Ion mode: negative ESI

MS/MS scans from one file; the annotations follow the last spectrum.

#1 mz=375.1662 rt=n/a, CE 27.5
375.1661 100 C17H27O9- (precursor)
357.1554 19 C17H25O8- loss of H2O
173.0457 43
119.0350 15 C4H7O4-
113.0245 17 C5H5O3-
101.0245 32 C4H5O3-
93.0346 22
89.0245 27 C3H5O3-
71.0138 37 C3H3O2-
59.0138 66 C2H3O2-
#2 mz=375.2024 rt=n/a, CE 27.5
375.2023 100 C18H31O8- (precursor)
213.1497 20 C12H21O3-
197.1547 4 C12H21O2-
195.1390 5 C12H19O2-
101.0245 7 C4H5O3-
89.0245 4 C3H5O3-
85.0295 5 C4H5O2-
73.0294 4 C3H5O2-
71.0138 11 C3H3O2-
59.0138 20 C2H3O2-
#3 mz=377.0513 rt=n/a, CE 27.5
287.0562 2
151.0035 4
135.0450 5 C8H7O2-
88.9880 100 C2HO4-
60.9930 16 CHO3-

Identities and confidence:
1 (375.1662): Level 3: related to the [M-H]- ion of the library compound, CC1=C(COC2OC(CO)C(O)C(O)C2O)C(C(CO)C(=O)O)CC1, with +CH2 (+14.0157 Da). Likely C17H28O9, observed as [M-H]-. The scaffold is a hypothesis.
2 (375.2024): Likely formula C18H32O8 ([M-H]-, ion C18H31O8-).
Structure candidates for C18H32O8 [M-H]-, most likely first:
O=C(O)CCCCCCCC=CCCOC1OC(CO)C(O)C(O)C1O: 0.25
none of these: 0.75
3 (377.0513): Tentative composition C17H13O10-.
